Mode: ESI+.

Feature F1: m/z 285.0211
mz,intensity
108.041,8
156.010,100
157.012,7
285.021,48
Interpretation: C10H9ClN4O2S, seen as [M+H]+; assigned to Sulfachloropyridazine, Nc1ccc(S(=O)(=O)Nc2ccc(Cl)nn2)cc1. Estimated probability 0.90. RT = 2.6 min.
Possible structures for C10H9ClN4O2S [M+H]+ (probability): Sulfachloropyridazine, Nc1ccc(S(=O)(=O)Nc2ccc(Cl)nn2)cc1 90%; Sulfaclozine, Nc1ccc(S(=O)(=O)Nc2cncc(Cl)n2)cc1 4%; none of these 6%

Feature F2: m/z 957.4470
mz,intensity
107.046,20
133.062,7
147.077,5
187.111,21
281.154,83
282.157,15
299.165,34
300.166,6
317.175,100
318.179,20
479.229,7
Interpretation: Composition C50H69O18+; not identified further. Estimated probability 0.94. RT = 2.8 min.
Possible structures for C25H34O9 [2M+H]+ (probability): OCC1OC(OC(CCc2ccc(O)cc2)CC(O)CCc2ccc(O)cc2)C(O)C(O)C1O 30%; none of these 70%

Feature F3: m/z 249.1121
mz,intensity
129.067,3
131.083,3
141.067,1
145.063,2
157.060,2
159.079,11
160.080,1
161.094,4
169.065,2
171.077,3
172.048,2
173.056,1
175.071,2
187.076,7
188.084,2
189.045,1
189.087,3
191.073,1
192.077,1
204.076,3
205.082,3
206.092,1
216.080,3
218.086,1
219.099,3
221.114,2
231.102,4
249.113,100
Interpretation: Composition C14H17O4+; not identified further. Estimated probability 1.00. RT = 2.6 min

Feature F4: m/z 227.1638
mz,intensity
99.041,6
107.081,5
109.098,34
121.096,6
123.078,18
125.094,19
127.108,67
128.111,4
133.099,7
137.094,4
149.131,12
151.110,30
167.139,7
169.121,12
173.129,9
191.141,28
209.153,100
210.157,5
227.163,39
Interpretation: Likely formula C13H22O3 ([M+H]+, ion C13H23O3+). Estimated probability 0.97. RT = 2.7 min

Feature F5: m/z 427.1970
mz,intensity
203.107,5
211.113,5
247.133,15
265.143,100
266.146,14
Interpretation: Likely formula C21H30O9 ([M+H]+, ion C21H31O9+). Estimated probability 0.96. RT = 2.2 min

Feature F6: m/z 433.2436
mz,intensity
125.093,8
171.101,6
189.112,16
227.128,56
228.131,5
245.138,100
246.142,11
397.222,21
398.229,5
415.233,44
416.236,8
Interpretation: Tentative composition C21H37O9+. RT = 3.4 min

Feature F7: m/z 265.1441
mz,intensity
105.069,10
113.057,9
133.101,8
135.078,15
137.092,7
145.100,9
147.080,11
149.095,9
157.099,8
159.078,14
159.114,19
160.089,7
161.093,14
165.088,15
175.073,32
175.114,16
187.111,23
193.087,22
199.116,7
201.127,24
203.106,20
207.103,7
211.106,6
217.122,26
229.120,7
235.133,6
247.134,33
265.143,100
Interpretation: Composition C15H21O4+; not identified further. Estimated probability 1.00. RT = 2.1 min

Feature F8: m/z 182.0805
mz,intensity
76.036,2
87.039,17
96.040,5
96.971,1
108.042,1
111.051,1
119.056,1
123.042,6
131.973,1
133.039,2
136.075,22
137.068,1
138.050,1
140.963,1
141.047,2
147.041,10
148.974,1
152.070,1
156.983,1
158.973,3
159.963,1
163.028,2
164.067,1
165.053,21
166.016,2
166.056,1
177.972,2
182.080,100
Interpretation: Likely formula C9H11NO3 ([M+H]+, ion C9H12NO3+). Estimated probability 1.00. RT = 0.3 min.
Possible structures for C9H11NO3 [M+H]+ (probability): Tyrosine, NC(Cc1ccc(O)cc1)C(=O)O 35%; none of these 65%

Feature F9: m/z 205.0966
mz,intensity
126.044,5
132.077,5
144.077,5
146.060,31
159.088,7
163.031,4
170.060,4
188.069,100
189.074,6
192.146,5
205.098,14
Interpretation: [M+H]+, C11H12N2O2, NC(Cc1c[nH]c2ccccc12)C(=O)O, Tryptophan [level 2] Alternative with the same formula: O=C(O)CNCc1c[nH]c2ccccc12. RT = 1.3 min

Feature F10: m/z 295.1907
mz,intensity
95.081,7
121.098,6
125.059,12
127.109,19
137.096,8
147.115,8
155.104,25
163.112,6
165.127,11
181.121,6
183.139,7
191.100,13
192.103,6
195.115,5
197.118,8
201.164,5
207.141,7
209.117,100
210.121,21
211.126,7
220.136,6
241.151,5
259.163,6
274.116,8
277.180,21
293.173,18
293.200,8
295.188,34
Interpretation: Composition C17H27O4+; not identified further. Estimated probability 0.91. RT = 3.2 min

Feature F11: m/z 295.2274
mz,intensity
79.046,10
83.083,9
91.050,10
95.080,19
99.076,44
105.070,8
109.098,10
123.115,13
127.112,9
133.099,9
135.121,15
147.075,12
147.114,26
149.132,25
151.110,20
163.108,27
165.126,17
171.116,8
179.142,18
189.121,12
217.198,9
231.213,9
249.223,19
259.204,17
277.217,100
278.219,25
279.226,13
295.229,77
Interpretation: Composition C18H31O3+; not identified further. Estimated probability 1.00. RT = 4.1 min

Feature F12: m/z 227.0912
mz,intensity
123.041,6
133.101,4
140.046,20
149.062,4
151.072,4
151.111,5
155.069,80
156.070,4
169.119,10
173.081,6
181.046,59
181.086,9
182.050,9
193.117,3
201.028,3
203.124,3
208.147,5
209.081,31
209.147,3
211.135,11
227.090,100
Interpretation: Likely formula C11H14O5 ([M+H]+, ion C11H15O5+). Estimated probability 0.97. RT = 2.4 min.
Possible structures for C11H14O5 [M+H]+ (probability): COc1cc(C(=O)CCO)cc(OC)c1O 33%; 3-hydroxy-1-(2-hydroxy-4,5-dimethoxyphenyl)propan-1-one, COc1cc(O)c(C(=O)CCO)cc1OC 15%; 3-hydroxy-1-(3-hydroxy-4,5-dimethoxyphenyl)propan-1-one, COc1cc(C(=O)CCO)cc(O)c1OC 6%; 3-hydroxy-1-(2-hydroxy-4,6-dimethoxyphenyl)propan-1-one, COc1cc(O)c(C(=O)CCO)c(OC)c1 3%; none of these 43%

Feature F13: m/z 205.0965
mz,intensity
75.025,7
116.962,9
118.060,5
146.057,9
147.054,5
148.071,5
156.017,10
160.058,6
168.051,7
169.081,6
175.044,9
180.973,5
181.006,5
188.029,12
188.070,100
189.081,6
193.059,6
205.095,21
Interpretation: Likely formula C11H12N2O2 ([M+H]+, ion C11H13N2O2+). Estimated probability 0.94. RT = 1.3 min.
Possible structures for C11H12N2O2 [M+H]+ (probability): 2-(1H-indol-3-ylmethylamino)acetic acid, O=C(O)CNCc1c[nH]c2ccccc12 36%; none of these 64%

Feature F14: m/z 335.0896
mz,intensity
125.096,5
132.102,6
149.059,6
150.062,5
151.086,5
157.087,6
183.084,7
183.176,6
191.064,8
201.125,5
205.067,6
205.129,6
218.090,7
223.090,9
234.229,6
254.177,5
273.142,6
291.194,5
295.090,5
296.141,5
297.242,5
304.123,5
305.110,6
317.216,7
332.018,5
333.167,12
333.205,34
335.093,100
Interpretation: No annotation. RT = 3.9 min

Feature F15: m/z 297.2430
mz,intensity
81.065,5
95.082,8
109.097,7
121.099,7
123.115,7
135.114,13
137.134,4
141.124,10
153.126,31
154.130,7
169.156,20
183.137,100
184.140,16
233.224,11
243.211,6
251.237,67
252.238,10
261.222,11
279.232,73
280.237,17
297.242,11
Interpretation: Composition C18H33O3+; not identified further. Estimated probability 1.00. RT = 4.7 min

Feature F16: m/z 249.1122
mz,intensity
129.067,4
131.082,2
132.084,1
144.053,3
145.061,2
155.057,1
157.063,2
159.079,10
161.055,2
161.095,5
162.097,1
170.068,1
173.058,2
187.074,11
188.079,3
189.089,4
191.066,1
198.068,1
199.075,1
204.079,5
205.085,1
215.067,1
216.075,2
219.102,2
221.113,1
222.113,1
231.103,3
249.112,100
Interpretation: Composition C14H17O4+; not identified further. Estimated probability 1.00. RT = 2.6 min

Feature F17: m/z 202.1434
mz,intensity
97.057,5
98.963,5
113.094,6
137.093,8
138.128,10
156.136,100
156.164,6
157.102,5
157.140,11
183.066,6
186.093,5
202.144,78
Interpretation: Likely formula C10H19NO3 ([M+H]+, ion C10H20NO3+). Estimated probability 0.92. RT = 2.2 min

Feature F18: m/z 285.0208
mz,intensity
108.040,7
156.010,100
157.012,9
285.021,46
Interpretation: C10H9ClN4O2S, seen as [M+H]+; assigned to Sulfachloropyridazine, Nc1ccc(S(=O)(=O)Nc2ccc(Cl)nn2)cc1. Class: Benzene and substituted derivatives. Estimated probability 0.90. RT = 2.6 min.
Possible structures for C10H9ClN4O2S [M+H]+ (probability): Sulfachloropyridazine, Nc1ccc(S(=O)(=O)Nc2ccc(Cl)nn2)cc1 90%; Sulfaclozine, Nc1ccc(S(=O)(=O)Nc2cncc(Cl)n2)cc1 4%; none of these 6%

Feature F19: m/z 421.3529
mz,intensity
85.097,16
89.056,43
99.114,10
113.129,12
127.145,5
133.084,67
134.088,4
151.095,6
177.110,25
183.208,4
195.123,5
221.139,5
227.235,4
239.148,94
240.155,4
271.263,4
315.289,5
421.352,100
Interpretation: Likely formula C23H48O6 ([M+H]+, ion C23H49O6+). Estimated probability 0.97. RT = 4.9 min.
Possible structures for C23H48O6 [M+H]+ (probability): 2-[2-[2-[2-(2-tridecoxyethoxy)ethoxy]ethoxy]ethoxy]ethanol, CCCCCCCCCCCCCOCCOCCOCCOCCOCCO 46%; CC(C)CC(C)CC(C)CC(C)COCCOCCOCCOCCOCCO 4%; CC(C)CC(C)CCCC(C)CCOCCOCCOCCOCCOCCO 3%; none of these 47%

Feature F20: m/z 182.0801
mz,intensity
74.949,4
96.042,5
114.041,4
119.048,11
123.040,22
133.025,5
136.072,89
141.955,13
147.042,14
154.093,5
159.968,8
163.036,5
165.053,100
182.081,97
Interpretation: [M+H]+, C9H11NO3, NC(Cc1ccc(O)cc1)C(=O)O, Tyrosine [level 2] A positional isomer or stereoisomer could give the same spectrum. RT = 0.4 min

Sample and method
Sample origin: Homo sapiens
Acquired on: maXis
This injection: material: skin; clinical group: healthy
Dataset: DrugMetabolism
Accession: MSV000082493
